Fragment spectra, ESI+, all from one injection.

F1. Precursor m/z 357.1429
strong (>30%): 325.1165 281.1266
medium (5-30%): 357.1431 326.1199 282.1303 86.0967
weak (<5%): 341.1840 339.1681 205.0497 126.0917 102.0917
C17H22N2NaO5+; most likely C17H22N2O5 as [M+Na]+. No structure assigned. Another ion of the same compound would help confirm this. RT 3.3 min.
Peaks: 357.1431: C17H22N2NaO5+ precursor | 325.1165: C16H18N2NaO4+ | 281.1266: C15H18N2NaO2+ | 205.0497: C11H9O4+ | 126.0917: C7H12NO+ | 102.0917: C5H12NO+ | 86.0967: C5H12N+

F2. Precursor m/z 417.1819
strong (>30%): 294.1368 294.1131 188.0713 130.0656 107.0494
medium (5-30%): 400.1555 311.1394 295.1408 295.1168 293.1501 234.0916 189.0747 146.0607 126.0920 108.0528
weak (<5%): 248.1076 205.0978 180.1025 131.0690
C25H25N2O4+; most likely C25H24N2O4 as [M+H]+. No structure assigned. RT 3.3 min.
Peaks: 400.1555: C25H22NO4+ | 311.1394: C18H19N2O3+ | 294.1368: C18H18N2O2+• | 294.1131: C18H16NO3+ | 248.1076: C17H14NO+ | 234.0916: C16H12NO+ | 205.0978: C11H13N2O2+ | 188.0713: C11H10NO2+ | 180.1025: C10H14NO2+ | 146.0607: C9H8NO+ | 130.0656: C9H8N+ | 126.0920: C7H12NO+ | 107.0494: C7H7O+

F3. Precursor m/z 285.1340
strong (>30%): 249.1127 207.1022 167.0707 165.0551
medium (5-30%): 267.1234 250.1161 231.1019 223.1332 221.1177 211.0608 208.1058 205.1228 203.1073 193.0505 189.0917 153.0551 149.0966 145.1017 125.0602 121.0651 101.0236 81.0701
C14H21O6+; most likely C14H20O6 as [M+H]+. No structure assigned. RT 3.3 min.
Peaks: 267.1234: C14H19O5+ | 249.1127: C14H17O4+ | 231.1019: C14H15O3+ | 223.1332: C13H19O3+ | 221.1177: C13H17O3+ | 211.0608: C10H11O5+ | 207.1022: C12H15O3+ | 205.1228: C13H17O2+ | 203.1073: C13H15O2+ | 189.0917: C12H13O2+ | 167.0707: C9H11O3+ | 165.0551: C9H9O3+ | 153.0551: C8H9O3+ | 149.0966: C10H13O+ | 145.1017: C11H13+ | 125.0602: C7H9O2+ | 121.0651: C8H9O+ | 101.0236: C4H5O3+ | 81.0701: C6H9+
Possible structures for C14H20O6 [M+H]+ (probability): Cc1c(CCCC(C)O)oc(CCC(=O)O)c1C(=O)O (21%) | other (79%)

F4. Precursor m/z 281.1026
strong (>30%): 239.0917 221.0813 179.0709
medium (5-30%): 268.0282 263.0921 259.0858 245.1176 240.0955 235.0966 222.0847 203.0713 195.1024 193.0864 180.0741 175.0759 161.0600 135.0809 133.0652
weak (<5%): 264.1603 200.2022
C14H17O6+; most likely C14H16O6 as [M+H]+. No structure assigned. RT 3.3 min.
Peaks: 263.0921: C14H15O5+ | 239.0917: C12H15O5+ | 235.0966: C13H15O4+ | 221.0813: C12H13O4+ | 203.0713: C12H11O3+ | 195.1024: C11H15O3+ | 193.0864: C11H13O3+ | 179.0709: C10H11O3+ | 175.0759: C11H11O2+ | 161.0600: C10H9O2+ | 135.0809: C9H11O+ | 133.0652: C9H9O+

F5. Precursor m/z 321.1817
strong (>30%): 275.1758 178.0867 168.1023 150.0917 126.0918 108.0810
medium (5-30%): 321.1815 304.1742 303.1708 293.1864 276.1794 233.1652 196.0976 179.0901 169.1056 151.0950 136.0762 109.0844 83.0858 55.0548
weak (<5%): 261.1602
C17H25N2O4+; most likely C17H24N2O4 as [M+H]+. No structure assigned. RT 3.3 min.
Peaks: 321.1815: C17H25N2O4+ precursor | 303.1708: C17H23N2O3+ | 293.1864: C16H25N2O3+ | 275.1758: C16H23N2O2+ | 261.1602: C15H21N2O2+ | 233.1652: C14H21N2O+ | 196.0976: C10H14NO3+ | 178.0867: C10H12NO2+ | 168.1023: C9H14NO2+ | 150.0917: C9H12NO+ | 136.0762: C8H10NO+ | 126.0918: C7H12NO+ | 108.0810: C7H10N+ | 83.0858: C6H11+ | 55.0548: C4H7+

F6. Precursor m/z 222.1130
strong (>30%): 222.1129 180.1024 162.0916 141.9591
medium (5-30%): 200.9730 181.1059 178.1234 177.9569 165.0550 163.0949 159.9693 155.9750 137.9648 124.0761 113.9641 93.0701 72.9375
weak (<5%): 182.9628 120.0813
The ion is C12H16NO3+. RT 3.3 min.
Peaks: 222.1129: C12H16NO3+ precursor | 180.1024: C10H14NO2+ | 178.1234: C11H16NO+ | 165.0550: C9H9O3+ | 162.0916: C10H12NO+ | 124.0761: C7H10NO+ | 120.0813: C8H10N+ | 93.0701: C7H9+

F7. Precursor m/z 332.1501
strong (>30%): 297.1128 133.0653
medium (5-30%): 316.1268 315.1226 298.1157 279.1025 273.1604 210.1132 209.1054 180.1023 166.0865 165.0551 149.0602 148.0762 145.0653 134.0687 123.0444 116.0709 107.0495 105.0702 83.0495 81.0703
The ion is C18H22NO5+. Class: Furanoid lignans. RT 3.3 min.
Peaks: 315.1226: C18H19O5+ | 297.1128: C18H17O4+ | 279.1025: C18H15O3+ | 210.1132: C11H16NO3+ | 209.1054: C11H15NO3+• | 180.1023: C10H14NO2+ | 166.0865: C9H12NO2+ | 165.0551: C9H9O3+ | 149.0602: C9H9O2+ | 145.0653: C10H9O+ | 133.0653: C9H9O+ | 123.0444: C7H7O2+ | 107.0495: C7H7O+ | 105.0702: C8H9+ | 83.0495: C5H7O+ | 81.0703: C6H9+

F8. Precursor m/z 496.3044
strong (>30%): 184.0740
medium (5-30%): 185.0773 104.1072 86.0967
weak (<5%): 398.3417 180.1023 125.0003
[M+H]+ of PC 15:0, C23H46NO8P. RT 3.4 min.
Peaks: 184.0740: C5H15NO4P+ | 180.1023: C10H14NO2+ | 125.0003: C2H6O4P+ | 104.1072: C5H14NO+ | 86.0967: C5H12N+

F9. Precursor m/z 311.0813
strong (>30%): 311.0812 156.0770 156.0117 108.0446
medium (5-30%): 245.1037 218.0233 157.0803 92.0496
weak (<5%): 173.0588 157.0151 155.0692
Neutral formula C12H14N4O4S ([M+H]+); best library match Sulfadimethoxine, SMILES COc1cc(NS(=O)(=O)c2ccc(N)cc2)nc(OC)n1. Could also be Sulfadoxine (COc1ncnc(NS(=O)(=O)c2ccc(N)cc2)c1OC). (Benzenoids / Benzene and substituted derivatives). RT 3.4 min.
Peaks: 311.0812: C12H15N4O4S+ precursor | 245.1037: C12H13N4O2+ | 218.0233: C6H8N3O4S+ | 156.0770: C6H10N3O2+ | 156.0117: C6H6NO2S+ | 108.0446: C6H6NO+ | 92.0496: C6H6N+

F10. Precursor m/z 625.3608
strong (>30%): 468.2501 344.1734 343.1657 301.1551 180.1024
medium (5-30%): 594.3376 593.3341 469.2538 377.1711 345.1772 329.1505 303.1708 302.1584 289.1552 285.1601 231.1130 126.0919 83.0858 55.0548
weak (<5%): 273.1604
C34H49N4O7+; most likely C34H48N4O7 as [M+H]+. No structure assigned. Class: Tetrapyrroles and derivatives. RT 3.4 min.
Peaks: 593.3341: C33H45N4O6+ | 468.2501: C26H34N3O5+ | 377.1711: C19H25N2O6+ | 344.1734: C19H24N2O4+• | 343.1657: C19H23N2O4+ | 329.1505: C18H21N2O4+ | 303.1708: C17H23N2O3+ | 301.1551: C17H21N2O3+ | 289.1552: C16H21N2O3+ | 285.1601: C17H21N2O2+ | 273.1604: C16H21N2O2+ | 231.1130: C13H15N2O2+ | 180.1024: C10H14NO2+ | 126.0919: C7H12NO+ | 83.0858: C6H11+ | 55.0548: C4H7+

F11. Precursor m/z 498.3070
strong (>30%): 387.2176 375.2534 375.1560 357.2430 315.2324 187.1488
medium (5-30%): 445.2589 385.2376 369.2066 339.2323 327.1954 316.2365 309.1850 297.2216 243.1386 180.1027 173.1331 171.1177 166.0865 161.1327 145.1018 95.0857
The ion is C26H44NO8+. RT 3.5 min.
Peaks: 445.2589: C26H37O6+ | 387.2176: C23H31O5+ | 385.2376: C24H33O4+ | 375.2534: C23H35O4+ | 369.2066: C23H29O4+ | 357.2430: C23H33O3+ | 339.2323: C23H31O2+ | 315.2324: C21H31O2+ | 243.1386: C16H19O2+ | 187.1488: C14H19+ | 180.1027: C10H14NO2+ | 173.1331: C13H17+ | 171.1177: C13H15+ | 166.0865: C9H12NO2+ | 161.1327: C12H17+ | 145.1018: C11H13+ | 95.0857: C7H11+

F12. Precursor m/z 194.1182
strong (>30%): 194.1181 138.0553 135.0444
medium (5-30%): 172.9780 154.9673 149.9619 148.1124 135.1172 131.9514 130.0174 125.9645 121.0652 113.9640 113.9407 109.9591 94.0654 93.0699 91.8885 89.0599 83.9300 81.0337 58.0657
The ion is C11H16NO2+. RT 3.5 min.
Peaks: 194.1181: C11H16NO2+ precursor | 148.1124: C10H14N+ | 138.0553: C7H8NO2+ | 135.1172: C10H15+ | 135.0444: C8H7O2+ | 121.0652: C8H9O+ | 94.0654: C6H8N+ | 93.0699: C7H9+ | 81.0337: C5H5O+ | 58.0657: C3H8N+

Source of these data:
Instrument: maXis II
Sample: run type: standard
Project: Foodomics - Workshop Dataset
Keywords: Foodomics
